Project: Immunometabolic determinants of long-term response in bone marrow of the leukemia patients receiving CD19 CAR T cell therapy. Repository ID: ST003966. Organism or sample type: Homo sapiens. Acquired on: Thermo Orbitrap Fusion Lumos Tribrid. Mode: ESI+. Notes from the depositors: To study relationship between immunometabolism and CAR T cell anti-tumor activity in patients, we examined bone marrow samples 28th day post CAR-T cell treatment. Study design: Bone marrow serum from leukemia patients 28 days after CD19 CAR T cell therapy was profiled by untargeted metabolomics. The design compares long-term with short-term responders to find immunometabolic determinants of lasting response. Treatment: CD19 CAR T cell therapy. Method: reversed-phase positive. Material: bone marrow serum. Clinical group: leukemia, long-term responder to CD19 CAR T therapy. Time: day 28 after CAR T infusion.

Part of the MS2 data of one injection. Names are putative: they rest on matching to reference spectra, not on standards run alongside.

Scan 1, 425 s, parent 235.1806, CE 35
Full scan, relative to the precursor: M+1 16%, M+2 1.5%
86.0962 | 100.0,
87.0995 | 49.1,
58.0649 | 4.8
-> C14H23N2O+; most likely C14H22N2O as [M+H]+. No structure assigned. Likely class: Benzene and substituted derivatives. Confidence 0.99.
Assigned peaks: 58.0649 C3H8N+; 86.0962 C5H12N+

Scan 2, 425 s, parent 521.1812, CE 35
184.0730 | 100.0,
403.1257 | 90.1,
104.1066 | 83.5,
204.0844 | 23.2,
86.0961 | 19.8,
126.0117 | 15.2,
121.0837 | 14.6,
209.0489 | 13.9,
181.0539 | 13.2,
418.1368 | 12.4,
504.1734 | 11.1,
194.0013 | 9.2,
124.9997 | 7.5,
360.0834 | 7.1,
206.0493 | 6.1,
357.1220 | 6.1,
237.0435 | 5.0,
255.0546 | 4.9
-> No confident match or formula.

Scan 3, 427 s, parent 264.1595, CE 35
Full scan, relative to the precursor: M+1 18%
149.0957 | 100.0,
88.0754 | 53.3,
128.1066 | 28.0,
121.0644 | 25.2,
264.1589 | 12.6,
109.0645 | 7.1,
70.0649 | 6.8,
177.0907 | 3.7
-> Ion formula C15H22NO3+; adduct and structure open. Likely class: Organooxygen compounds. Confidence 1.00.
Assigned peaks: 70.0649 C4H8N+; 88.0754 C4H10NO+; 109.0645 C7H9O+; 121.0644 C8H9O+; 128.1066 C7H14NO+; 149.0957 C10H13O+; 264.1589 precursor

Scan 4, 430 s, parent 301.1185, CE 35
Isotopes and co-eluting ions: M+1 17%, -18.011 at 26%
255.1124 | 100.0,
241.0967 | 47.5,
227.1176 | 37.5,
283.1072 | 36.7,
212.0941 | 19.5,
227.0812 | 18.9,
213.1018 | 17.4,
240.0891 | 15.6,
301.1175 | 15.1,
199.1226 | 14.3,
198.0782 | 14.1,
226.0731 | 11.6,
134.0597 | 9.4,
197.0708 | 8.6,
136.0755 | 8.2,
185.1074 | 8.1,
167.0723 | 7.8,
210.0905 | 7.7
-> C16H17N2O4+; most likely C16H16N2O4 as [M+H]+. No structure assigned. Confidence 0.81.
Assigned peaks: 134.0597 C8H8NO+; 136.0755 C8H10NO+; 185.1074 C12H13N2+; 197.0708 C12H9N2O+; 198.0782 C12H10N2O+•; 199.1226 C13H15N2+; 210.0905 C14H12NO+; 212.0941 C13H12N2O+•; 213.1018 C13H13N2O+; 226.0731 C13H10N2O2+•; 227.0812 C13H11N2O2+; 227.1176 C14H15N2O+; 240.0891 C14H12N2O2+•; 241.0967 C14H13N2O2+; 255.1124 C15H15N2O2+; 283.1072 C16H15N2O3+; 301.1175 precursor

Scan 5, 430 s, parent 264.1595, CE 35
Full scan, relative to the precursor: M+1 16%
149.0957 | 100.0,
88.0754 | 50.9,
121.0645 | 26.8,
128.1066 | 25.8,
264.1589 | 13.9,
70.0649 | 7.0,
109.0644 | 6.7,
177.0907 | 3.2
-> C15H22NO3+; most likely C15H21NO3 as [M+H]+. No structure assigned. Likely class: Organooxygen compounds. Confidence 0.99.
Assigned peaks: 70.0649 C4H8N+; 88.0754 C4H10NO+; 109.0644 C7H9O+; 121.0645 C8H9O+; 128.1066 C7H14NO+; 149.0957 C10H13O+; 264.1589 precursor
Chance of each structure for C15H21NO3 [M+H]+: 1-(4-methoxyphenyl)-2-methyl-2-morpholin-4-ylpropan-1-one, COc1ccc(C(=O)C(C)(C)N2CCOCC2)cc1: 0.49; 1-(3-methoxyphenyl)-2-methyl-2-morpholin-4-ylpropan-1-one, COc1cccc(C(=O)C(C)(C)N2CCOCC2)c1: 0.26; none of these: 0.25

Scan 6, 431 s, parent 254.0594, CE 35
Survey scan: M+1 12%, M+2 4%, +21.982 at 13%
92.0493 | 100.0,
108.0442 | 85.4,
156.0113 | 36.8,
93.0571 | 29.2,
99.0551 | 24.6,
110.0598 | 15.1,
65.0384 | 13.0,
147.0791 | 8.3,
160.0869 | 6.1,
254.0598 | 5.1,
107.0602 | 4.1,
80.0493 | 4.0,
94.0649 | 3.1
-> C10H12N3O3S+; most likely C10H11N3O3S as [M+H]+. No structure assigned. Likely class: Benzene and substituted derivatives. Confidence 0.99.
Assigned peaks: 65.0384 C5H5+; 80.0493 C5H6N+; 92.0493 C6H6N+; 93.0571 C6H7N+•; 99.0551 C4H7N2O+; 107.0602 C6H7N2+; 108.0442 C6H6NO+; 110.0598 C6H8NO+; 156.0113 C6H6NO2S+; 160.0869 C9H10N3+; 254.0598 precursor

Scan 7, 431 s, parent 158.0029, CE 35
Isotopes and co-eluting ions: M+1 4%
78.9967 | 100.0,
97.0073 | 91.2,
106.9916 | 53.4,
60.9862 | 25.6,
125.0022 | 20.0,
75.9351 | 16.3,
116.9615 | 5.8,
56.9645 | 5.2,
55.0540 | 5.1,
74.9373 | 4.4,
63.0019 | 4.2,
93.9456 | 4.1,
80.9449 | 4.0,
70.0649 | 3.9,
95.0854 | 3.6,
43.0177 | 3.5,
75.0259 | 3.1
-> No confident match or formula.

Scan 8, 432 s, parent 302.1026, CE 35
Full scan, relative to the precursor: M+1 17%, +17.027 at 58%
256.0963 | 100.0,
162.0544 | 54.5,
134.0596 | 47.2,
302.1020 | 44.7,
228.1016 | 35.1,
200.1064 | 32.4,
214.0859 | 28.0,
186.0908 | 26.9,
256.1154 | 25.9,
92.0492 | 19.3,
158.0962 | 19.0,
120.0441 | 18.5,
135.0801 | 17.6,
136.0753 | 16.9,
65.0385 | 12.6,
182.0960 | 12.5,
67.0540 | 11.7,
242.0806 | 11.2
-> C16H16NO5+; most likely C16H15NO5 as [M+H]+. No structure assigned. Confidence 0.74.
Assigned peaks: 65.0385 C5H5+; 67.0540 C5H7+; 92.0492 C6H6N+; 120.0441 C7H6NO+; 134.0596 C8H8NO+; 135.0801 C9H11O+; 136.0753 C8H10NO+; 158.0962 C11H12N+; 162.0544 C9H8NO2+; 182.0960 C13H12N+; 186.0908 C12H12NO+; 200.1064 C13H14NO+; 214.0859 C13H12NO2+; 228.1016 C14H14NO2+; 242.0806 C14H12NO3+; 256.0963 C15H14NO3+; 302.1020 precursor

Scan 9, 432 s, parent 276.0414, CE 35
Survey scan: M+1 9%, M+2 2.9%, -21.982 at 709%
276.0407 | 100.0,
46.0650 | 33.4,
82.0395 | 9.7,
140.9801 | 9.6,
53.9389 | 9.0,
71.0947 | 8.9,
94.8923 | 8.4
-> C10H11N3NaO3S+; most likely C10H11N3O3S as [M+Na]+. No structure assigned. Likely class: Benzene and substituted derivatives. This ion alone may not settle the call. Confidence 0.93.
Assigned peaks: 46.0650 C2H8N+; 82.0395 C3H4N3+; 276.0407 precursor

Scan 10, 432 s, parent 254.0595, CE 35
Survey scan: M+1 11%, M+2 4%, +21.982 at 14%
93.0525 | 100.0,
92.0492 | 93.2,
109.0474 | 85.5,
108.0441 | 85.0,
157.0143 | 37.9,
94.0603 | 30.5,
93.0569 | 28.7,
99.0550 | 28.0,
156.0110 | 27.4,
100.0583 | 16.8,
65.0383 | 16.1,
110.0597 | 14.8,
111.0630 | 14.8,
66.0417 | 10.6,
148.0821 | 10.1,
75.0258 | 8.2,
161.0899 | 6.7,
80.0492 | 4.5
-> C10H12N3O3S+; most likely C10H11N3O3S as [M+H]+. No structure assigned. Likely class: Benzene and substituted derivatives. Confidence 1.00.
Assigned peaks: 65.0383 C5H5+; 75.0258 C3H7S+; 80.0492 C5H6N+; 92.0492 C6H6N+; 93.0569 C6H7N+•; 99.0550 C4H7N2O+; 108.0441 C6H6NO+; 110.0597 C6H8NO+; 156.0110 C6H6NO2S+

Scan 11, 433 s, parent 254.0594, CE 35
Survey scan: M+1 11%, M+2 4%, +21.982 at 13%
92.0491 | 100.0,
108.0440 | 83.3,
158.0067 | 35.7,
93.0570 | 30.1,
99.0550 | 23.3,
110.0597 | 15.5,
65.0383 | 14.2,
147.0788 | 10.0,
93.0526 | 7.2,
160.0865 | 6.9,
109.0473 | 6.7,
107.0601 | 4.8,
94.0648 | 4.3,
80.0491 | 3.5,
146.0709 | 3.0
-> C10H12N3O3S+; most likely C10H11N3O3S as [M+H]+. No structure assigned. Likely class: Benzene and substituted derivatives. Confidence 1.00.
Assigned peaks: 65.0383 C5H5+; 92.0491 C6H6N+; 93.0570 C6H7N+•; 94.0648 C6H8N+; 99.0550 C4H7N2O+; 107.0601 C6H7N2+; 108.0440 C6H6NO+; 110.0597 C6H8NO+; 160.0865 C9H10N3+

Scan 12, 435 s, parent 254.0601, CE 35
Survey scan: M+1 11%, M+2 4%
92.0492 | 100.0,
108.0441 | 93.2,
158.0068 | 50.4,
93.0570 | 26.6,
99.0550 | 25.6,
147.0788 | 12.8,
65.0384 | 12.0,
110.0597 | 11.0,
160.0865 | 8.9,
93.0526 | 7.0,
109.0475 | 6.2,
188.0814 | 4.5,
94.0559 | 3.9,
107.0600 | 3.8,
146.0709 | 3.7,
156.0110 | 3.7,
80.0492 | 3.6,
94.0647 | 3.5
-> Ion formula C10H12N3O3S+; adduct and structure open. Likely class: Benzene and substituted derivatives. Confidence 1.00.
Assigned peaks: 65.0384 C5H5+; 92.0492 C6H6N+; 93.0570 C6H7N+•; 99.0550 C4H7N2O+; 108.0441 C6H6NO+; 110.0597 C6H8NO+; 147.0788 C8H9N3+•; 160.0865 C9H10N3+; 188.0814 C10H10N3O+

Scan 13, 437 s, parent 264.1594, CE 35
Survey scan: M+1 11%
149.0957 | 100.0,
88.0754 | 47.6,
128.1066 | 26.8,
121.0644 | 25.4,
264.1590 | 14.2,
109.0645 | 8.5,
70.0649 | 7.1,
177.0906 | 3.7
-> Ion formula C15H22NO3+; adduct and structure open. Likely class: Organooxygen compounds. Confidence 1.00.
Assigned peaks: 70.0649 C4H8N+; 88.0754 C4H10NO+; 109.0645 C7H9O+; 121.0644 C8H9O+; 128.1066 C7H14NO+; 149.0957 C10H13O+; 264.1590 precursor

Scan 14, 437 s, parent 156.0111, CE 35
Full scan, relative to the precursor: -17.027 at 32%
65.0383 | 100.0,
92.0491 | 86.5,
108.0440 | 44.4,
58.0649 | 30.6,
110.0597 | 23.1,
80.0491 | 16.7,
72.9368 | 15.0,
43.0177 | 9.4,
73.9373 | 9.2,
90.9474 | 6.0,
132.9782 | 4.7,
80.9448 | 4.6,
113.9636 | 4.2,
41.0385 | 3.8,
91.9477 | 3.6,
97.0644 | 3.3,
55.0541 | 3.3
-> Ion formula C6H6NO2S+; adduct and structure open. Likely class: Benzene and substituted derivatives. May be an in-source fragment. Confidence 0.99.
Assigned peaks: 43.0177 C2H3O+; 65.0383 C5H5+; 80.0491 C5H6N+; 92.0491 C6H6N+; 108.0440 C6H6NO+; 113.9636 C3NO2S+

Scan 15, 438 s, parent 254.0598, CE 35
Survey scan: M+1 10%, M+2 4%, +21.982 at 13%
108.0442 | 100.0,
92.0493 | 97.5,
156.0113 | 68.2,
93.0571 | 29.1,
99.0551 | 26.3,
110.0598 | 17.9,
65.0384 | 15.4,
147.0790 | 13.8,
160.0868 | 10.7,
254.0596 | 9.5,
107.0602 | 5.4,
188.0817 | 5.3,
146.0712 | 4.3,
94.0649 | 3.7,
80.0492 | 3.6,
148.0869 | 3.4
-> Ion formula C10H12N3O3S+; adduct and structure open. Likely class: Benzene and substituted derivatives. Confidence 1.00.
Assigned peaks: 65.0384 C5H5+; 92.0493 C6H6N+; 93.0571 C6H7N+•; 99.0551 C4H7N2O+; 107.0602 C6H7N2+; 108.0442 C6H6NO+; 110.0598 C6H8NO+; 146.0712 C8H8N3+; 147.0790 C8H9N3+•; 156.0113 C6H6NO2S+; 160.0868 C9H10N3+; 188.0817 C10H10N3O+; 254.0596 precursor

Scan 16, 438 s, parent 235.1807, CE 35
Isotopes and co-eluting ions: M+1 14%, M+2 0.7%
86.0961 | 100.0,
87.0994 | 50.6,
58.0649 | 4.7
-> C14H23N2O+; most likely C14H22N2O as [M+H]+. No structure assigned. Confidence 0.99.
Assigned peaks: 58.0649 C3H8N+; 86.0961 C5H12N+

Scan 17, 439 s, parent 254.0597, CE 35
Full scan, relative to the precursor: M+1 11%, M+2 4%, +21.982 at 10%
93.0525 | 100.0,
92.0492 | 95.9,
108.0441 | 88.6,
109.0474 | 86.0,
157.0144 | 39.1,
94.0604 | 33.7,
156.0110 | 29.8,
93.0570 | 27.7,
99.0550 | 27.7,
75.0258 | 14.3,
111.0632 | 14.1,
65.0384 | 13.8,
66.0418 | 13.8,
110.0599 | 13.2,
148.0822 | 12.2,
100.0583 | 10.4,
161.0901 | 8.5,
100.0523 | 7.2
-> C10H12N3O3S+; most likely C10H11N3O3S as [M+H]+. No structure assigned. Likely class: Benzene and substituted derivatives. Confidence 1.00.
Assigned peaks: 65.0384 C5H5+; 75.0258 C3H7S+; 92.0492 C6H6N+; 93.0570 C6H7N+•; 99.0550 C4H7N2O+; 108.0441 C6H6NO+; 110.0599 C6H8NO+; 156.0110 C6H6NO2S+

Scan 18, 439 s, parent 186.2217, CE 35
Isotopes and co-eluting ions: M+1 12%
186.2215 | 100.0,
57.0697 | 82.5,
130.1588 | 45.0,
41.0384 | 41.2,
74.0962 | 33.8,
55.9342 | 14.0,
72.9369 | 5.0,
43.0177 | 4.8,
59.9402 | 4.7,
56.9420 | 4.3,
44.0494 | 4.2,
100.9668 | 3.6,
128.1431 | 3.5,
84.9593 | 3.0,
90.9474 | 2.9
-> Ion formula C12H28N+; adduct and structure open. Likely class: Organonitrogen compounds. Confidence 1.00.
Assigned peaks: 41.0384 C3H5+; 44.0494 C2H6N+; 57.0697 C4H9+; 74.0962 C4H12N+; 128.1431 C8H18N+; 130.1588 C8H20N+; 186.2215 precursor

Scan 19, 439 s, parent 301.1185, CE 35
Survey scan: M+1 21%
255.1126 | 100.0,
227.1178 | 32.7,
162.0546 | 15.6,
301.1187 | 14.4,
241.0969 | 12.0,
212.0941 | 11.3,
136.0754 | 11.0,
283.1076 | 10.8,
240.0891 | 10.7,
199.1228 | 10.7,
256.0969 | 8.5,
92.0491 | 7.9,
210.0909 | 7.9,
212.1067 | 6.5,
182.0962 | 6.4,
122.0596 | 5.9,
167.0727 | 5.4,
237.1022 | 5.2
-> C16H17N2O4+; most likely C16H16N2O4 as [M+H]+. No structure assigned. Confidence 0.87.
Assigned peaks: 92.0491 C6H6N+; 122.0596 C7H8NO+; 136.0754 C8H10NO+; 162.0546 C9H8NO2+; 182.0962 C13H12N+; 199.1228 C13H15N2+; 210.0909 C14H12NO+; 212.0941 C13H12N2O+•; 212.1067 C14H14NO+; 227.1178 C14H15N2O+; 237.1022 C15H13N2O+; 240.0891 C14H12N2O2+•; 241.0969 C14H13N2O2+; 255.1126 C15H15N2O2+; 256.0969 C15H14NO3+; 283.1076 C16H15N2O3+; 301.1187 precursor

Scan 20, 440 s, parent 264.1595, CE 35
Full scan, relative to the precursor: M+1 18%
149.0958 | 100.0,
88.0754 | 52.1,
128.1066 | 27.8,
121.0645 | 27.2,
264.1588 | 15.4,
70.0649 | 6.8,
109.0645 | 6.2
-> Ion formula C15H22NO3+; adduct and structure open. Likely class: Organooxygen compounds. Confidence 1.00.
Assigned peaks: 70.0649 C4H8N+; 88.0754 C4H10NO+; 109.0645 C7H9O+; 121.0645 C8H9O+; 128.1066 C7H14NO+; 149.0958 C10H13O+; 264.1588 precursor

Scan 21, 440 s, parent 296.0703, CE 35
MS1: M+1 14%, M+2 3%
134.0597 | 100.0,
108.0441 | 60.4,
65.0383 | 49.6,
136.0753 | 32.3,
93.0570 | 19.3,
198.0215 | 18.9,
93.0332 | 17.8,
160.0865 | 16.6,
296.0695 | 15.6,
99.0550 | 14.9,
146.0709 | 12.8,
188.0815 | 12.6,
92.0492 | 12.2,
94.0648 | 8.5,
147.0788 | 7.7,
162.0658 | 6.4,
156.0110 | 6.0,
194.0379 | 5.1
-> [M+H]+ of Acetyl-sulfamethoxazole (C12H13N3O4S); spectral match. CC(=O)Nc1ccc(S(=O)(=O)Nc2cc(C)on2)cc1.
Assigned peaks: 65.0383 C5H5+; 92.0492 C6H6N+; 93.0332 C6H5O+; 93.0570 C6H7N+•; 94.0648 C6H8N+; 99.0550 C4H7N2O+; 108.0441 C6H6NO+; 134.0597 C8H8NO+; 136.0753 C8H10NO+; 146.0709 C8H8N3+; 156.0110 C6H6NO2S+; 160.0865 C9H10N3+; 162.0658 C8H8N3O+; 188.0815 C10H10N3O+; 194.0379 C8H8N3OS+; 198.0215 C8H8NO3S+; 296.0695 precursor

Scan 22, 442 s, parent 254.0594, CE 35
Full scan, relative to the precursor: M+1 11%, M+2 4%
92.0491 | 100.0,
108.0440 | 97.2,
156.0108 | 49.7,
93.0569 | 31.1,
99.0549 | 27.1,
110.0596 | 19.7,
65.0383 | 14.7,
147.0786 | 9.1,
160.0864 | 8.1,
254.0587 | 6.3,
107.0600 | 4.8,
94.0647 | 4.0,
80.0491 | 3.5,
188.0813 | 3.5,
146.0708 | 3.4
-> C10H12N3O3S+; most likely C10H11N3O3S as [M+H]+. No structure assigned. Likely class: Benzene and substituted derivatives. Confidence 0.98.
Assigned peaks: 65.0383 C5H5+; 92.0491 C6H6N+; 93.0569 C6H7N+•; 94.0647 C6H8N+; 99.0549 C4H7N2O+; 107.0600 C6H7N2+; 108.0440 C6H6NO+; 110.0596 C6H8NO+; 156.0108 C6H6NO2S+; 160.0864 C9H10N3+; 254.0587 precursor

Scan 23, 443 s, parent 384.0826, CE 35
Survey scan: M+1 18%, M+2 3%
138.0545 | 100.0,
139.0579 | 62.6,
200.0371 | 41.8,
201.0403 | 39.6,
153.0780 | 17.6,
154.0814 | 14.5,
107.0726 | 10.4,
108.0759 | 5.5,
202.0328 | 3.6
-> Pantoprazole, C16H15F2N3O4S, [M+H]+, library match (level 2). SMILES COc1ccnc(CS(=O)c2nc3ccc(OC(F)F)cc3[nH]2)c1OC. Compound class: Organoheterocyclic compounds > Benzimidazoles.
Assigned peaks: 138.0545 C7H8NO2+; 153.0780 C8H11NO2+•; 200.0371 C8H10NO3S+; 201.0403 C9H9F2NS+•; 202.0328 C8H9FNO2S+

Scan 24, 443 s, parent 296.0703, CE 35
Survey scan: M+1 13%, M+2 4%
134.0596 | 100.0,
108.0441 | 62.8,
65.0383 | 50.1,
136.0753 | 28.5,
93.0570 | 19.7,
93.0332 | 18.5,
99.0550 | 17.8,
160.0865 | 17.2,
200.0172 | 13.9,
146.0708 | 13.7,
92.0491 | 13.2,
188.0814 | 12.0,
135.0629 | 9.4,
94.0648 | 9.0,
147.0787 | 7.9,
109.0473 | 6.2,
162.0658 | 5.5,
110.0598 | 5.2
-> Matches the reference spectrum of Acetyl-sulfamethoxazole. Formula C12H13N3O4S, ion [M+H]+, structure CC(=O)Nc1ccc(S(=O)(=O)Nc2cc(C)on2)cc1. Compound class: Benzenoids > Benzene and substituted derivatives.
Assigned peaks: 65.0383 C5H5+; 92.0491 C6H6N+; 93.0332 C6H5O+; 93.0570 C6H7N+•; 94.0648 C6H8N+; 99.0550 C4H7N2O+; 108.0441 C6H6NO+; 134.0596 C8H8NO+; 136.0753 C8H10NO+; 146.0708 C8H8N3+; 160.0865 C9H10N3+; 162.0658 C8H8N3O+; 188.0814 C10H10N3O+

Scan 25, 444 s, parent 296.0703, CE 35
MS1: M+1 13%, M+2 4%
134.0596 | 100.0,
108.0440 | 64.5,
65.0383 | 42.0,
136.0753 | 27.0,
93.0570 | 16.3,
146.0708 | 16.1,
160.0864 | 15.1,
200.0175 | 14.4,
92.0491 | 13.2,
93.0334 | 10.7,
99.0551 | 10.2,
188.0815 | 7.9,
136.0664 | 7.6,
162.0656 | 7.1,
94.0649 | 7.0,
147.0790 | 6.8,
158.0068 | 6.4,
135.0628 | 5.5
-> Neutral formula C12H13N3O4S ([M+H]+); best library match Acetyl-sulfamethoxazole, SMILES CC(=O)Nc1ccc(S(=O)(=O)Nc2cc(C)on2)cc1. Class: Benzene and substituted derivatives.
Assigned peaks: 65.0383 C5H5+; 92.0491 C6H6N+; 93.0334 C6H5O+; 93.0570 C6H7N+•; 94.0649 C6H8N+; 99.0551 C4H7N2O+; 108.0440 C6H6NO+; 134.0596 C8H8NO+; 136.0753 C8H10NO+; 146.0708 C8H8N3+; 160.0864 C9H10N3+; 162.0656 C8H8N3O+; 188.0815 C10H10N3O+

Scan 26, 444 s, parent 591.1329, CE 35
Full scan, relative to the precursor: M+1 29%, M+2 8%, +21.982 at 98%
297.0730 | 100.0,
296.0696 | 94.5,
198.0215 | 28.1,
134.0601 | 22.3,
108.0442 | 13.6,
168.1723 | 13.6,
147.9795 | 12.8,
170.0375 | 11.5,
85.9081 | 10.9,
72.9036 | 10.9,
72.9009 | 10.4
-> Acetyl-sulfamethoxazole, CC(=O)Nc1ccc(S(=O)(=O)Nc2cc(C)on2)cc1; C12H13N3O4S, [2M+H]+. No standard was run. Likely class: Benzene and substituted derivatives. This ion alone may not settle the call. Confidence 0.90.
Assigned peaks: 108.0442 C6H6NO+; 134.0601 C8H8NO+; 170.0375 C6H8N3OS+; 198.0215 C8H8NO3S+

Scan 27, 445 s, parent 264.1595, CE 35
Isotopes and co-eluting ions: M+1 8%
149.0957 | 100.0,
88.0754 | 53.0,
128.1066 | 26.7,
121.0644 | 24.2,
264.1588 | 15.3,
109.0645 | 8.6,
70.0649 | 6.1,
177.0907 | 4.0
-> C15H22NO3+; most likely C15H21NO3 as [M+H]+. No structure assigned. Likely class: Organooxygen compounds. Confidence 0.99.
Assigned peaks: 70.0649 C4H8N+; 88.0754 C4H10NO+; 109.0645 C7H9O+; 121.0644 C8H9O+; 128.1066 C7H14NO+; 149.0957 C10H13O+; 264.1588 precursor
Chance of each structure for C15H21NO3 [M+H]+: 1-(4-methoxyphenyl)-2-methyl-2-morpholin-4-ylpropan-1-one, COc1ccc(C(=O)C(C)(C)N2CCOCC2)cc1: 0.49; 1-(3-methoxyphenyl)-2-methyl-2-morpholin-4-ylpropan-1-one, COc1cccc(C(=O)C(C)(C)N2CCOCC2)c1: 0.26; none of these: 0.25

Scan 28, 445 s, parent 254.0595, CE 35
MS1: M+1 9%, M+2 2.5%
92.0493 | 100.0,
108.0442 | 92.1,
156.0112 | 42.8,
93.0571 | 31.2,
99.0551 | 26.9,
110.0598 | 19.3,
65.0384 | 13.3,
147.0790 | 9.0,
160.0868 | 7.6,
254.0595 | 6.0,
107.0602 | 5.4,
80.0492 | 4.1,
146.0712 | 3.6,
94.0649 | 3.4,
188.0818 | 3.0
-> C10H12N3O3S+; most likely C10H11N3O3S as [M+H]+. No structure assigned. Likely class: Benzene and substituted derivatives. Confidence 0.98.
Assigned peaks: 65.0384 C5H5+; 80.0492 C5H6N+; 92.0493 C6H6N+; 93.0571 C6H7N+•; 99.0551 C4H7N2O+; 107.0602 C6H7N2+; 108.0442 C6H6NO+; 110.0598 C6H8NO+; 156.0112 C6H6NO2S+; 160.0868 C9H10N3+; 254.0595 precursor

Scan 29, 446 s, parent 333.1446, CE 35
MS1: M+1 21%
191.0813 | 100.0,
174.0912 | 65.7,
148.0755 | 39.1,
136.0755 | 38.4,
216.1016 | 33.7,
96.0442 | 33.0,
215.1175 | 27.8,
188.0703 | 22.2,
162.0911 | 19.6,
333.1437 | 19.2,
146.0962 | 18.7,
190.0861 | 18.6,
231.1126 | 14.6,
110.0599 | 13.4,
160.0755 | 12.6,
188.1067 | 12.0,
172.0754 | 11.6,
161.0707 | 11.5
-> Ion formula probably C17H21N2O5+. Confidence 0.52.
Assigned peaks: 96.0442 C5H6NO+; 110.0599 C6H8NO+; 136.0755 C8H10NO+; 146.0962 C10H12N+; 148.0755 C9H10NO+; 160.0755 C10H10NO+; 161.0707 C9H9N2O+; 162.0911 C10H12NO+; 172.0754 C11H10NO+; 174.0912 C11H12NO+; 188.0703 C11H10NO2+; 188.1067 C12H14NO+; 190.0861 C11H12NO2+; 191.0813 C10H11N2O2+; 215.1175 C13H15N2O+; 216.1016 C13H14NO2+; 231.1126 C13H15N2O2+; 333.1437 precursor
